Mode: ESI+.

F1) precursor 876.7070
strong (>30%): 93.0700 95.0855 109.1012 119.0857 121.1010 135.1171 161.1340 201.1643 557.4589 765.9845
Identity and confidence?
Peaks explained: 135.1171 C10H15+, 109.1012 C8H13+, 95.0855 C7H11+. The ion is C56H94NO6+. Likely class: Glycerolipids. Estimated probability 1.00. RT = 19.7 min Energy setting: 30.

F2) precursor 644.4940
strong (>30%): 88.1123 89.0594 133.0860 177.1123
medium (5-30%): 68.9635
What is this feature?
Fragment formulas: 177.1123 C8H17O4+, 133.0860 C6H13O3+, 89.0594 C4H9O2+. The ion is C32H70NO11+. Likely class: Organooxygen compounds. Estimated probability 0.91. RT = 19.7 min Energy setting: 30.

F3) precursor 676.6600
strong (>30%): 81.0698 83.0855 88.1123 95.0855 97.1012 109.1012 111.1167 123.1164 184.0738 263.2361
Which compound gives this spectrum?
Assigned ions: 111.1167 C8H15+, 109.1012 C8H13+, 97.1012 C7H13+, 95.0855 C7H11+, 83.0855 C6H11+, 81.0698 C6H9+. Level 4: C44H86NO3+. RT = 19.7 min Energy setting: 30.

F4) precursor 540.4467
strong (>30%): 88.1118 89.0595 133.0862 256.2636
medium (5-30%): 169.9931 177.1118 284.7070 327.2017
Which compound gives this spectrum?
Main product ions: 327.2017 C14H31O8+, 256.2636 C16H34NO+. The ion is C28H62NO8+. Estimated probability 0.98. RT = 19.7 min Energy setting: 30.

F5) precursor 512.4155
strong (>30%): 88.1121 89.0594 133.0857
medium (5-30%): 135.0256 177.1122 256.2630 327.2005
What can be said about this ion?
The ion is C26H58NO8+. Likely class: Organooxygen compounds. Estimated probability 0.99. RT = 19.7 min Energy setting: 30.

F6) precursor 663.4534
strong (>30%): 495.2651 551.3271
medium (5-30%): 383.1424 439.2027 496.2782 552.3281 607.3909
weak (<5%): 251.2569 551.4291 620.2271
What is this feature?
Main product ions: 551.3271 C34H48O4P+, 495.2651 C30H40O4P+, 439.2027 C26H32O4P+. C42H63O4P, seen as [M+H]+. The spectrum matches Tris(2,4-di-tert-butylphenyl)phosphate, C(C)(C)(C)c1ccc(OP(=O)(Oc2ccc(C(C)(C)C)cc2C(C)(C)C)Oc2ccc(C(C)(C)C)cc2C(C)(C)C)c(C(C)(C)C)c1 (MSI level 2). Belongs to Organic phosphoric acids and derivatives. RT = 19.7 min Energy setting: 30.

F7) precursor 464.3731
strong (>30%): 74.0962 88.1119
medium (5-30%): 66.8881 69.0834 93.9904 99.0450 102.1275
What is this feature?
Assigned ions: 102.1275 C6H16N+, 88.1119 C5H14N+, 74.0962 C4H12N+. The ion is C28H50NO4+. Estimated probability 0.98. RT = 19.7 min Energy setting: 30.

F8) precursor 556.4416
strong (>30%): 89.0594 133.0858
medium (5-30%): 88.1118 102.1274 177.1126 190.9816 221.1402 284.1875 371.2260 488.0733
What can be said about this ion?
Assigned ions: 177.1126 C8H17O4+, 133.0858 C6H13O3+, 89.0594 C4H9O2+. The ion is C28H62NO9+. Likely class: Organooxygen compounds. Estimated probability 1.00. RT = 19.7 min Energy setting: 30.

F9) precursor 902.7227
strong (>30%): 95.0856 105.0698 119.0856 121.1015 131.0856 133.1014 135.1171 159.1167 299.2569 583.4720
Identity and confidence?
Peaks explained: 583.4720 C38H63O4+, 131.0856 C10H11+, 119.0856 C9H11+. The ion is C58H96NO6+. Likely class: Glycerolipids. Estimated probability 1.00. RT = 19.7 min Energy setting: 30.

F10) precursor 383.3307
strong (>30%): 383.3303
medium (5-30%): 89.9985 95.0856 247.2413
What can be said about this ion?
Fragment formulas: 247.2413 C18H31+, 95.0856 C7H11+. The ion is C27H43O+. Estimated probability 0.91. RT = 19.7 min Energy setting: 30.
Ranked candidates for C27H42O [M+H]+: Cholest-4,6-Dien-3-One, CC(C)CCCC(C)C1CCC2C3C=CC4=CC(=O)CCC4(C)C3CCC12C, p=0.09; 3,5-cholestadien-7-one, CC(C)CCCC(C)C1CCC2C3C(=O)C=C4C=CCCC4(C)C3CCC12C, p=0.07; zymosterone, CC(C)=CCCC(C)C1CCC2C3=C(CCC21C)C1(C)CCC(=O)CC1CC3, p=0.04; CC(C)CCCC(C)C1CCC2C3C(C=O)=C4C=CCCC4(C)C3CCC12C, p=0.04; none of these, p=0.76

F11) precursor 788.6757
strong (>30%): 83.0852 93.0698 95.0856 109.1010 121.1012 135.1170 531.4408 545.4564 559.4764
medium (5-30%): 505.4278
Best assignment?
Fragments: 545.4564 C35H61O4+, 531.4408 C34H59O4+. The ion is C49H90NO6+. Likely class: Glycerolipids. Estimated probability 1.00. RT = 19.7 min Energy setting: 30.

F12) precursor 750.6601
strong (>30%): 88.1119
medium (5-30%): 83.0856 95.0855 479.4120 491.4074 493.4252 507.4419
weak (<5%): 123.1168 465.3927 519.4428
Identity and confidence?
Fragments: 493.4252 C31H57O4+, 491.4074 C31H55O4+, 465.3927 C29H53O4+, 123.1168 C9H15+, 95.0855 C7H11+, 83.0856 C6H11+. The ion is C46H88NO6+. Estimated probability 0.98. RT = 19.8 min Energy setting: 30.

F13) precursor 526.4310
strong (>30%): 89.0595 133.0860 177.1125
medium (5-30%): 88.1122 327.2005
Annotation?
Likely formula C27H56O8 ([M+NH4]+, ion C27H60NO8+). Likely class: Organooxygen compounds. Estimated probability 0.98. RT = 19.8 min Energy setting: 30.
Ranked candidates for C27H56O8 [M+NH4]+: CCCCCCCCCCCCCOCCOCCOCCOCCOCCOCCOCCO, p=0.19; CCCCCCCCCCCC(C)OCCOCCOCCOCCOCCOCCOCCO (in silico), p=0.10; none of these, p=0.71

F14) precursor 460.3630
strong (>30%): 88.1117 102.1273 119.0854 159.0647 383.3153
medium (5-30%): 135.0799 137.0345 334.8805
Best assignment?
Fragment formulas: 383.3153 C23H43O4+, 159.0647 C7H11O4+, 135.0799 C9H11O+, 119.0854 C9H11+. The ion is C25H50NO6+. Estimated probability 0.96. RT = 19.8 min Energy setting: 30.

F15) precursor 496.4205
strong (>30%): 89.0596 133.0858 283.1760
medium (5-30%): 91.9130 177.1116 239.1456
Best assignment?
Likely formula C26H54O7 ([M+NH4]+, ion C26H58NO7+). Likely class: Organooxygen compounds. Estimated probability 0.91. RT = 19.8 min Energy setting: 30.
Ranked candidates for C26H54O7 [M+NH4]+: 3,6,9,12,15,18-Hexaoxadotriacontan-1-ol, CCCCCCCCCCCCCCOCCOCCOCCOCCOCCOCCO, p=0.30; CCCCCCCCCCCCC(C)OCCOCCOCCOCCOCCOCCO (in silico), p=0.07; none of these, p=0.63

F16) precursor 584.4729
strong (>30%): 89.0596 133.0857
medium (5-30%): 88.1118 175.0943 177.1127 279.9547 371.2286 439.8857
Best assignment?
Fragments: 177.1127 C8H17O4+, 133.0857 C6H13O3+, 89.0596 C4H9O2+. The ion is C30H66NO9+. Estimated probability 0.97. RT = 19.8 min Energy setting: 30.

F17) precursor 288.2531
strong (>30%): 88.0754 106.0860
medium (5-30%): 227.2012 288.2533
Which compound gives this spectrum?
Main product ions: 106.0860 C4H12NO2+, 88.0754 C4H10NO+. [M+H]+ of C16H33NO3: Lauryl diethanolamide, CCCCCCCCCCCC(=O)N(CCO)CCO, or an isomer much like it. Estimated probability 0.99. RT = 19.8 min Energy setting: 30.
Ranked candidates for C16H33NO3 [M+H]+: Lauryl diethanolamide, CCCCCCCCCCCC(=O)N(CCO)CCO, p=0.16; none of these, p=0.84

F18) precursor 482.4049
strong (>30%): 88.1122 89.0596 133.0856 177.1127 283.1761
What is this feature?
The ion is C25H56NO7+. Likely class: Organooxygen compounds. Estimated probability 0.98. RT = 19.8 min Energy setting: 30.

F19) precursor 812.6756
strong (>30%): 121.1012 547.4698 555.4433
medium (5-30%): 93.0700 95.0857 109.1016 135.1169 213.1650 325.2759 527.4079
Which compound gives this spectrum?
Assigned ions: 547.4698 C35H63O4+, 527.4079 C34H55O4+, 135.1169 C10H15+, 121.1012 C9H13+. The ion is C51H90NO6+. Likely class: Glycerolipids. Estimated probability 1.00. RT = 19.8 min Energy setting: 30.

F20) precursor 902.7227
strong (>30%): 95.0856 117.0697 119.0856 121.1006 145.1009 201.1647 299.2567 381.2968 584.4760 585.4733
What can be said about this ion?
Assigned ions: 299.2567 C18H35O3+, 145.1009 C11H13+, 119.0856 C9H11+, 95.0856 C7H11+. The ion is C58H96NO6+. Likely class: Glycerolipids. Estimated probability 1.00. RT = 19.8 min Energy setting: 30.

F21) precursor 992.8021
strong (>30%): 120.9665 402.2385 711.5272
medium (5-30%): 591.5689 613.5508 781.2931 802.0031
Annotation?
Not annotated. RT = 19.8 min Energy setting: 30.

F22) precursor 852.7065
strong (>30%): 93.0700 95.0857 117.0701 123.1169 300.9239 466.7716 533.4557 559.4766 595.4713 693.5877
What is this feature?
Fragment formulas: 595.4713 C39H63O4+, 533.4557 C34H61O4+, 123.1169 C9H15+, 117.0701 C9H9+, 95.0857 C7H11+, 93.0700 C7H9+. The ion is C54H94NO6+. Estimated probability 1.00. RT = 19.8 min Energy setting: 30.

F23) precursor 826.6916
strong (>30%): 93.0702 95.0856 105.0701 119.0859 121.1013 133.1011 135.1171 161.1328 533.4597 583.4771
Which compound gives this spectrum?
Assigned ions: 135.1171 C10H15+, 95.0856 C7H11+. The ion is C52H92NO6+. Likely class: Glycerolipids. Estimated probability 1.00. RT = 19.8 min Energy setting: 30.

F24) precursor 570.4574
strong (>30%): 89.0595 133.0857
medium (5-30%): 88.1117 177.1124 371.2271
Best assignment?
Assigned ions: 133.0857 C6H13O3+, 89.0595 C4H9O2+. Likely formula C29H60O9 ([M+NH4]+, ion C29H64NO9+). Likely class: Organooxygen compounds. Estimated probability 0.95. RT = 19.8 min Energy setting: 30.
Ranked candidates for C29H60O9 [M+NH4]+: CCCCCCCCCCCC(C)OCCOCCOCCOCCOCCOCCOCCOCCO, p=0.26; CCCCCCCCCCCCCOCCOCCOCCOCCOCCOCCOCCOCCO, p=0.14; CCCCCCCCCCC(CC)OCCOCCOCCOCCOCCOCCOCCOCCO (in silico), p=0.04; CCCCCCC(CCCCCC)OCCOCCOCCOCCOCCOCCOCCOCCO (in silico), p=0.03; none of these, p=0.53

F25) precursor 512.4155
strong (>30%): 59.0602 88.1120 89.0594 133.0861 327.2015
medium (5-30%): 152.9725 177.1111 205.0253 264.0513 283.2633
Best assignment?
Fragments: 327.2015 C14H31O8+, 133.0861 C6H13O3+, 89.0594 C4H9O2+. The ion is C26H58NO8+. Likely class: Organooxygen compounds. Estimated probability 0.99. RT = 19.8 min Energy setting: 30.

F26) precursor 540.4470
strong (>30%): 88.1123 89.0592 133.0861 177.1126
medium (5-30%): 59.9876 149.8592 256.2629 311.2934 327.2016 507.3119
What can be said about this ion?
Main product ions: 327.2016 C14H31O8+, 256.2629 C16H34NO+. The ion is C28H62NO8+. Likely class: Organooxygen compounds. Estimated probability 0.98. RT = 19.8 min Energy setting: 30.

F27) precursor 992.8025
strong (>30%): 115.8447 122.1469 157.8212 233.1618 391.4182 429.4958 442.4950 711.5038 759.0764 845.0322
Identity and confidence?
Unassigned. RT = 19.8 min Energy setting: 30.

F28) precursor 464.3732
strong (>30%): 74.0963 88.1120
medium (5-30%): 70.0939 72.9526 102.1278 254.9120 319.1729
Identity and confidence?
Assigned ions: 102.1278 C6H16N+, 88.1120 C5H14N+, 74.0963 C4H12N+. The ion is C28H50NO4+. Estimated probability 0.98. RT = 19.8 min Energy setting: 30.

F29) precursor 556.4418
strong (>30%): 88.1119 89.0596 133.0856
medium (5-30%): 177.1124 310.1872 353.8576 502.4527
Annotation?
Fragments: 177.1124 C8H17O4+, 133.0856 C6H13O3+, 89.0596 C4H9O2+. The ion is C28H62NO9+. Likely class: Organooxygen compounds. Estimated probability 1.00. RT = 19.8 min Energy setting: 30.

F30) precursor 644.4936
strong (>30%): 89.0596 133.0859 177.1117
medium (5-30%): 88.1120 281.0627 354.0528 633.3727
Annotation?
Fragment formulas: 177.1117 C8H17O4+, 133.0859 C6H13O3+, 89.0596 C4H9O2+. The ion is C32H70NO11+. Likely class: Organooxygen compounds. Estimated probability 0.99. RT = 19.8 min Energy setting: 30.

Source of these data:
Organism: Caenorhabditis elegans
Acquired on: Thermo Orbitrap ID-X Tribrid
Genotype: osm-8(dr170) mutant
Medium: NGM plates with OP50, 51 mM NaCl
Time: day 1 adult
Method: positive mode lipidomics, C18
Material: whole worms (day 1 adults)
Sample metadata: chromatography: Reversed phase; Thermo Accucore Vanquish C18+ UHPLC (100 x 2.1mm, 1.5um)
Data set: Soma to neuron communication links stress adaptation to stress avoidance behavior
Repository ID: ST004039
